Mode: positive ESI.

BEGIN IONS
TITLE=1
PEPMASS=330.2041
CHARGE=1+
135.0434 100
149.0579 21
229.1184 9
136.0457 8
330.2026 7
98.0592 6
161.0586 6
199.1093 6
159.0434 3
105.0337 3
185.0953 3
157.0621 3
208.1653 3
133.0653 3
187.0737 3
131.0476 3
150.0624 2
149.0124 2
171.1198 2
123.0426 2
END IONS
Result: Ion formula C20H28NO3+; adduct and structure open. Likely class: Benzodioxoles. (p = 1.00). Observed at 419 s.
Assigned peaks: 98.0592 C5H8NO+; 135.0434 C8H7O2+ (C12H21NO lost); 149.0579 C9H9O2+ (C11H19NO lost); 161.0586 C10H9O2+ (C10H19NO lost); 199.1093 C14H15O+ (C6H13NO2 lost); 330.2026 C20H28NO3+ (precursor)

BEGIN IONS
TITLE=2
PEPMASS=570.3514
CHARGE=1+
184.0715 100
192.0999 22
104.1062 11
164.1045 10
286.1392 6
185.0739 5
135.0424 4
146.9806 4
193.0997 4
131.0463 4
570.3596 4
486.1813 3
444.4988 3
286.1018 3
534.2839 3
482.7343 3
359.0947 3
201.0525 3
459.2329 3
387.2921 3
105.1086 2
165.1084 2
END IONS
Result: Ion C30H53NO7P+, likely [M+H]+ of C30H52NO7P; structure open. Likely class: Glycerophospholipids. (p = 0.96). Observed at 421 s.
Assigned peaks: 104.1062 C5H14NO+; 135.0424 C8H7O2+; 184.0715 C5H15NO4P+; 192.0999 C11H14NO2+; 286.1392 C10H25NO6P+; 570.3596 C30H53NO7P+ (precursor)

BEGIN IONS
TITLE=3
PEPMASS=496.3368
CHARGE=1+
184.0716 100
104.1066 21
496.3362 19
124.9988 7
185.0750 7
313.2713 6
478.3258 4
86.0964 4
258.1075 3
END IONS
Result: lysophosphatidylcholine; LPC 16:0; C24H50NO7P; [M+H]+. The spectrum gives chain length, not branching or attachment site. Observed at 422 s.
Assigned peaks: 86.0964 C5H12N+; 104.1066 C5H14NO+; 124.9988 C2H6O4P+; 184.0716 C5H15NO4P+; 313.2713 C19H37O3+ (C5H14NO4P lost); 478.3258 C24H49NO6P+ (H2O lost); 496.3362 C24H51NO7P+ (precursor)

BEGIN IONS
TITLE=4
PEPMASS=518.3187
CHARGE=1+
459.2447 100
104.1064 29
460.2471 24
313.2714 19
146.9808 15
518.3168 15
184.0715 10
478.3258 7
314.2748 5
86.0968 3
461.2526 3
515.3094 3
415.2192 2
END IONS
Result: Level 3: C24H50NO7P | [M+Na]+ | LPC 16:0 or isomer. Compound class: lysophosphatidylcholine. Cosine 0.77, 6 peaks. Observed at 422 s.
Assigned peaks: 86.0968 C5H12N+; 104.1064 C5H14NO+; 146.9808 C2H5NaO4P+; 313.2714 C19H37O3+; 415.2192 C19H37NaO6P+ (C5H13NO lost); 459.2447 C21H41NaO7P+ (C3H9N lost)

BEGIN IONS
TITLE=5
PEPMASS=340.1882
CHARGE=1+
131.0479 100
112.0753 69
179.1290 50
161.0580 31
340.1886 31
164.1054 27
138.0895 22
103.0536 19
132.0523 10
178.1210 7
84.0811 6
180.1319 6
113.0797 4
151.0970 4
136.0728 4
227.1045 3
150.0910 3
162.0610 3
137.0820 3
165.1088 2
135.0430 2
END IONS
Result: Ion formula C21H26NO3+; adduct and structure open. Likely class: Benzodioxoles. (p = 0.99). Observed at 423 s.
Assigned peaks: 84.0811 C5H10N+; 103.0536 C8H7+; 112.0753 C6H10NO+; 131.0479 C9H7O+; 138.0895 C8H12NO+; 161.0580 C10H9O2+ (C11H17NO lost); 164.1054 C10H14NO+ (C11H12O2 lost); 178.1210 C11H16NO+ (C10H10O2 lost); 340.1886 C21H26NO3+ (precursor)

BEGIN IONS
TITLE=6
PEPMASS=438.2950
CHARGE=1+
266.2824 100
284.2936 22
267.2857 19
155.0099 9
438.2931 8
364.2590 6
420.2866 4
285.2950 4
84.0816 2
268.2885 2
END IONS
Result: Lipid LPE O-16:1 (C21H44NO6P, [M+H]+), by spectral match. Class: ether lysophosphatidylethanolamine. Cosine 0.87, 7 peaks. Observed at 430 s.
Assigned peaks: 84.0816 C5H10N+; 155.0099 C3H8O5P+; 266.2824 C18H36N+ (C3H9O6P lost); 284.2936 C18H38NO+ (C3H7O5P lost); 364.2590 C18H39NO4P+ (C3H6O2 lost); 420.2866 C21H43NO5P+ (H2O lost); 438.2931 C21H45NO6P+ (precursor)

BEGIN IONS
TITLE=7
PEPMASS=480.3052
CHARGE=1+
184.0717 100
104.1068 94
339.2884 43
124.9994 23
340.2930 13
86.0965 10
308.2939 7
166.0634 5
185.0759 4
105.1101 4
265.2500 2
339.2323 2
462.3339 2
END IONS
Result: Ion formula C23H47NO7P+; adduct and structure open. Likely class: Glycerophospholipids. (p = 1.00). Observed at 430 s.
Assigned peaks: 86.0965 C5H12N+; 104.1068 C5H14NO+; 124.9994 C2H6O4P+; 166.0634 C12H8N+; 184.0717 C5H15NO4P+; 308.2939 C20H38NO+ (C3H9O6P lost); 339.2884 C21H39O3+ (C2H8NO4P lost)

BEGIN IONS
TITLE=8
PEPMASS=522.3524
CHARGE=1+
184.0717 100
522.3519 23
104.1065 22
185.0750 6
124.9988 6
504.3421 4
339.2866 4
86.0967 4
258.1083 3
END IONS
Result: LPC 18:1, C26H52NO7P, [M+H]+; lysophosphatidylcholine by its class-specific fragments. Observed at 432 s.
Assigned peaks: 104.1065 C5H14NO+; 124.9988 C2H6O4P+; 184.0717 C5H15NO4P+; 504.3421 C26H51NO6P+ (H2O lost); 522.3519 C26H53NO7P+ (precursor)

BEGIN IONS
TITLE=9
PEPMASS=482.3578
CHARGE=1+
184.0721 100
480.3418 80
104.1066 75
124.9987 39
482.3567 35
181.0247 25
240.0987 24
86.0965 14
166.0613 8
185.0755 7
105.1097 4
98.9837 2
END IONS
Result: Tentative: LPC O-16:0 (C24H52NO6P, [M+H]+). Compound class: ether lysophosphatidylcholine. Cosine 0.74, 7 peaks. Observed at 432 s.
Assigned peaks: 86.0965 C5H12N+; 98.9837 H4O4P+; 104.1066 C5H14NO+; 124.9987 C2H6O4P+; 166.0613 C5H13NO3P+; 184.0721 C5H15NO4P+; 482.3567 C24H53NO6P+ (precursor)

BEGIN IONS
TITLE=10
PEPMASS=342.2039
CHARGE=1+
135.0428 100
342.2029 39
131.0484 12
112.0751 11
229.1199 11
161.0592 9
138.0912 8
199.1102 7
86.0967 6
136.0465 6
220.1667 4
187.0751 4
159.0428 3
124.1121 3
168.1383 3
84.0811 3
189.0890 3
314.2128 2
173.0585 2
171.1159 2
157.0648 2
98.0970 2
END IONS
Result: C21H27NO3, seen as [M+H]+. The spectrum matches Pipernonaline, O=C(C=CCCCCC=Cc1ccc2c(c1)OCO2)N1CCCCC1 (MSI level 2). Class: Benzodioxoles. Observed at 433 s.
Assigned peaks: 84.0811 C5H10N+ tetrahydropyridinium (piperidine type); 86.0967 C5H12N+; 98.0970 C6H12N+; 112.0751 C6H10NO+; 124.1121 C8H14N+; 131.0484 C9H7O+; 135.0428 C8H7O2+; 138.0912 C8H12NO+; 157.0648 C11H9O+ (C10H19NO2 lost); 159.0428 C10H7O2+ (C11H21NO lost); 161.0592 C10H9O2+ (C11H19NO lost); 171.1159 C13H15+ (C8H13NO3 lost); 173.0585 C11H9O2+ (C10H19NO lost); 187.0751 C12H11O2+ (C9H17NO lost); 189.0890 C12H13O2+ (C9H15NO lost); 199.1102 C14H15O+ (C7H13NO2 lost); 229.1199 C15H17O2+ (C6H11NO lost); 342.2029 C21H28NO3+ (precursor)

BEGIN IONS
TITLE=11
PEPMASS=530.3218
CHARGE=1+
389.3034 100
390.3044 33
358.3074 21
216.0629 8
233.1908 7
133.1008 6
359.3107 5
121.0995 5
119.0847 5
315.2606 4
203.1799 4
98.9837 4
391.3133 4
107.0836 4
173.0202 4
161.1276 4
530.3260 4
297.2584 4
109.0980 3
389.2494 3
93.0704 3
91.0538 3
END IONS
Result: Lipid: LPE 22:4 (C27H48NO7P, [M+H]+). Observed at 435 s.
Assigned peaks: 98.9837 H4O4P+; 119.0847 C9H11+; 121.0995 C9H13+; 133.1008 C10H13+; 173.0202 C3H10O6P+; 203.1799 C15H23+; 233.1908 C16H25O+; 358.3074 C24H40NO+ (C3H9O6P lost); 389.3034 C25H41O3+ (C2H8NO4P lost); 530.3260 C27H49NO7P+ (precursor)

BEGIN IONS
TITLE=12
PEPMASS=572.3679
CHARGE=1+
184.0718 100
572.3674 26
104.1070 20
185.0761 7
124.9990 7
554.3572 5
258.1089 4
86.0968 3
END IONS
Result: [M+H]+ of LPC 22:4, C30H54NO7P (rule-based lipid annotation). Observed at 438 s.
Assigned peaks: 104.1070 C5H14NO+; 124.9990 C2H6O4P+; 184.0718 C5H15NO4P+; 554.3572 C30H53NO6P+ (H2O lost); 572.3674 C30H55NO7P+ (precursor)

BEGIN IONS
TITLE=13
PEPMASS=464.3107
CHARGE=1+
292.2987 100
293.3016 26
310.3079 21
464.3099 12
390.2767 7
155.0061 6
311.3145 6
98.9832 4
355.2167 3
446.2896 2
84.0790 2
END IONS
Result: Ion C23H47NO6P+, likely [M+H]+ of C23H46NO6P; structure open. Likely class: Glycerophospholipids. (p = 0.99). Observed at 440 s.
Possible structures for C23H46NO6P [M+H]+ (probability): CCCCCC=CCC=CCCCCCCCCNCCOP(=O)(O)OCC(O)CO (in silico), p=0.14; something else, p=0.86
Assigned peaks: 98.9832 H4O4P+; 292.2987 C20H38N+ (C3H9O6P lost); 310.3079 C20H40NO+ (C3H7O5P lost); 390.2767 C20H41NO4P+ (C3H6O2 lost); 464.3099 C23H47NO6P+ (precursor)

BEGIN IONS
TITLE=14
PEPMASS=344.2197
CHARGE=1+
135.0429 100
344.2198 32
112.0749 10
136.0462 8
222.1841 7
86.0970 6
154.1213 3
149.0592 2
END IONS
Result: [M+H]+ of Piperolein B (C21H29NO3); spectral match. O=C(CCCCCCC=Cc1ccc2c(c1)OCO2)N1CCCCC1. Belongs to Organoheterocyclic compounds / Benzodioxoles. Observed at 443 s.
Assigned peaks: 86.0970 C5H12N+; 112.0749 C6H10NO+; 135.0429 C8H7O2+; 154.1213 C9H16NO+ (C12H14O2 lost); 222.1841 C14H24NO+ (C7H6O2 lost); 344.2198 C21H30NO3+ (precursor)

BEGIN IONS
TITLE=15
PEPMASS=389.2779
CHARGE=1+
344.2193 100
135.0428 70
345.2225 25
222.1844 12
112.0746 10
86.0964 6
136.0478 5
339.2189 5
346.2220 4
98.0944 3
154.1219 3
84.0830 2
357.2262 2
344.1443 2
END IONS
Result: Ion C23H37N2O3+, likely [M+NH4]+ of C23H33NO3; structure open. Likely class: Benzodioxoles. (p = 0.91). Observed at 444 s.
Possible structures for C23H33NO3 [M+NH4]+ (probability): 11-(1,3-benzodioxol-5-yl)-1-piperidin-1-ylundec-10-en-1-one, O=C(CCCCCCCCC=Cc1ccc2c(c1)OCO2)N1CCCCC1 (in silico), p=0.21; something else, p=0.79
Assigned peaks: 86.0964 C5H12N+; 112.0746 C6H10NO+; 135.0428 C8H7O2+; 222.1844 C14H24NO+ (C9H13NO2 lost); 344.2193 C21H30NO3+ (C2H7N lost)

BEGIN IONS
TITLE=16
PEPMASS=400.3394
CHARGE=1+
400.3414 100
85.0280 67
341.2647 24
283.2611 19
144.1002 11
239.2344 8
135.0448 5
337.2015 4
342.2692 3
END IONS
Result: Lipid: CAR 16:0 (C23H45NO4, [M+H]+). Observed at 445 s.
Assigned peaks: 85.0280 C4H5O2+; 144.1002 C7H14NO2+; 239.2344 C16H31O+ (C7H15NO3 lost); 283.2611 C18H35O2+ (C5H11NO2 lost); 341.2647 C20H37O4+ (C3H9N lost); 400.3414 C23H46NO4+ (precursor)

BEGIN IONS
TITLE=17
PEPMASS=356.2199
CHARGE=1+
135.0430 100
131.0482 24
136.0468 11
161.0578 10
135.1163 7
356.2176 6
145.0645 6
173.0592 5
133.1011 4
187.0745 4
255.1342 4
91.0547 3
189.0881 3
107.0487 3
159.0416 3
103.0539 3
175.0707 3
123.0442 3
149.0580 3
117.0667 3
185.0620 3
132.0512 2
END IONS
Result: Ion formula C22H30NO3+; adduct and structure open. Likely class: Benzodioxoles. (p = 1.00). Observed at 446 s.
Assigned peaks: 131.0482 C9H7O+; 133.1011 C10H13+; 135.0430 C8H7O2+; 135.1163 C10H15+; 145.0645 C10H9O+; 161.0578 C10H9O2+ (C12H21NO lost); 173.0592 C11H9O2+ (C11H21NO lost); 356.2176 C22H30NO3+ (precursor)

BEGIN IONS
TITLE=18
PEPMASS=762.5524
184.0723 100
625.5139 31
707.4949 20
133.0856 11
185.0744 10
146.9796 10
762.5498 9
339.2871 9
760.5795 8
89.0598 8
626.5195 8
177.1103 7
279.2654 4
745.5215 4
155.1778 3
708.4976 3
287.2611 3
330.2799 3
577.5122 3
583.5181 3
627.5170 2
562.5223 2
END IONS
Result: Unknown. Observed at 447 s.

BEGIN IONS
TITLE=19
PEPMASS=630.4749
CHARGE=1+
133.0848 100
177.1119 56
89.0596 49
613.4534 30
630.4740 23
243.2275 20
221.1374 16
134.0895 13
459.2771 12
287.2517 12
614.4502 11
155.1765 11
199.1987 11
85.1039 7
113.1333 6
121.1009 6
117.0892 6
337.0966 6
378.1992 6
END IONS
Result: Ion C31H68NO11+, likely [M+NH4]+ of C31H64O11; structure open. Likely class: Organooxygen compounds. (p = 0.93). Observed at 448 s.
Possible structures for C31H64O11 [M+NH4]+ (probability): CCCCCCCCCCCOCCOCCOCCOCCOCCOCCOCCOCCOCCOCCO, p=0.48; something else, p=0.52
Assigned peaks: 89.0596 C4H9O2+; 117.0892 C6H13O2+; 121.1009 C9H13+; 133.0848 C6H13O3+; 177.1119 C8H17O4+; 221.1374 C10H21O5+; 459.2771 C20H43O11+ (C11H25N lost); 613.4534 C31H65O11+ (NH3 lost); 630.4740 C31H68NO11+ (precursor)

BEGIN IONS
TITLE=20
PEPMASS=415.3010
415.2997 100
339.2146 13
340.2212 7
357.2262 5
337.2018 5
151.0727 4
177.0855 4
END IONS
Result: No confident match or formula. Observed at 452 s.

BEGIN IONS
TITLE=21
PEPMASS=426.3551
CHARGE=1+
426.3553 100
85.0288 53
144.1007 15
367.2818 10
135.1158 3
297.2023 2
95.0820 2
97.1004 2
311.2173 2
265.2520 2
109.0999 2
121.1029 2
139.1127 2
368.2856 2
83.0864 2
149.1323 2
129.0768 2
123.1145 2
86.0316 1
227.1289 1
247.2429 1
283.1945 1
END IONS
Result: acylcarnitine; CAR 18:1; C25H47NO4; [M+H]+. Observed at 455 s.
Assigned peaks: 85.0288 C4H5O2+; 97.1004 C7H13+; 135.1158 C10H15+; 144.1007 C7H14NO2+; 265.2520 C18H33O+ (C7H15NO3 lost); 297.2023 C17H29O4+ (C8H19N lost); 367.2818 C22H39O4+ (C3H9N lost); 426.3553 C25H48NO4+ (precursor)

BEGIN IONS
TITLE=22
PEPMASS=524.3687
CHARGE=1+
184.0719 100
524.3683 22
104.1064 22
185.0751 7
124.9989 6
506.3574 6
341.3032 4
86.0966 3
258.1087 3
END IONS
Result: Fragments are those of a lysophosphatidylcholine. Mass fits LPC 18:0, C26H54NO7P, as [M+H]+. Observed at 460 s.
Assigned peaks: 104.1064 C5H14NO+; 124.9989 C2H6O4P+; 184.0719 C5H15NO4P+; 341.3032 C21H41O3+ (C5H14NO4P lost); 506.3574 C26H53NO6P+ (H2O lost); 524.3683 C26H55NO7P+ (precursor)

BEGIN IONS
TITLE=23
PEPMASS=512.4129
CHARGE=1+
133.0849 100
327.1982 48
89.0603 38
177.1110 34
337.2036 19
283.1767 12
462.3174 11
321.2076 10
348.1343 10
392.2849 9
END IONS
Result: Ion C26H58NO8+, likely [M+NH4]+ of C26H54O8; structure open. Likely class: Organooxygen compounds. (p = 0.93). Observed at 466 s.
Possible structures for C26H54O8 [M+NH4]+ (probability): Dodecylheptaglycol, CCCCCCCCCCCCOCCOCCOCCOCCOCCOCCOCCO, p=0.28; CCCCCCCCCCC(C)OCCOCCOCCOCCOCCOCCOCCO (in silico), p=0.05; something else, p=0.67
Assigned peaks: 89.0603 C4H9O2+; 133.0849 C6H13O3+; 177.1110 C8H17O4+; 327.1982 C14H31O8+ (C12H27N lost)

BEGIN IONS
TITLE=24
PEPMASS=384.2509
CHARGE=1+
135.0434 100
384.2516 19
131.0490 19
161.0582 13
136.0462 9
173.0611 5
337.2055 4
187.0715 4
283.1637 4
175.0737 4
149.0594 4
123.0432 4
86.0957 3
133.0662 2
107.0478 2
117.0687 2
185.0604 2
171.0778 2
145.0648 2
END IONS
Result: Level 2: guineensine | C24H33NO3 | [M+H]+ | CC(C)CNC(=O)C=CC=CCCCCCCC=Cc1ccc2c(c1)OCO2 Branching and double-bond position are not determined by this spectrum. Class: Organoheterocyclic compounds / Benzodioxoles. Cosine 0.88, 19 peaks. Observed at 481 s.
Assigned peaks: 86.0957 C5H12N+; 107.0478 C7H7O+; 117.0687 C9H9+; 123.0432 C7H7O2+; 131.0490 C9H7O+; 135.0434 C8H7O2+; 145.0648 C10H9O+; 149.0594 C9H9O2+; 161.0582 C10H9O2+; 175.0737 C11H11O2+; 185.0604 C12H9O2+ (C12H25NO lost); 384.2516 C24H34NO3+ (precursor)

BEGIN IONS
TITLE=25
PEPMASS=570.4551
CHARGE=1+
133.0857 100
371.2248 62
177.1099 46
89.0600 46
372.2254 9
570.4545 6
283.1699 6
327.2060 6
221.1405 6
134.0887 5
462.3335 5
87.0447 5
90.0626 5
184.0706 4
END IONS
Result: Ion C29H64NO9+, likely [M+NH4]+ of C29H60O9; structure open. Likely class: Organooxygen compounds. (p = 0.95). Observed at 487 s.
Possible structures for C29H60O9 [M+NH4]+ (probability): CCCCCCCCCCCC(C)OCCOCCOCCOCCOCCOCCOCCOCCO, p=0.26; CCCCCCCCCCCCCOCCOCCOCCOCCOCCOCCOCCOCCO, p=0.14; CCCCCCCCCCC(CC)OCCOCCOCCOCCOCCOCCOCCOCCO (in silico), p=0.04; CCCCCCC(CCCCCC)OCCOCCOCCOCCOCCOCCOCCOCCO (in silico), p=0.03; something else, p=0.53
Assigned peaks: 87.0447 C4H7O2+; 89.0600 C4H9O2+; 133.0857 C6H13O3+; 177.1099 C8H17O4+; 371.2248 C16H35O9+ (C13H29N lost); 570.4545 C29H64NO9+ (precursor)

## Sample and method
Source given for the study: food metagenome
Instrument: maXis
Preparation in this study: Standard ethanol extraction; C18 reversed-phase UHPLC; Bruker maXis Impact Q-TOF, positive polarity data-dependent MS/MS.
Material: spiced, cooked chicken in chicken biryani
Extract: ethanol
Method: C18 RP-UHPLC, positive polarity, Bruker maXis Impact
Title: GFOP - Food - Plate5 meat
MassIVE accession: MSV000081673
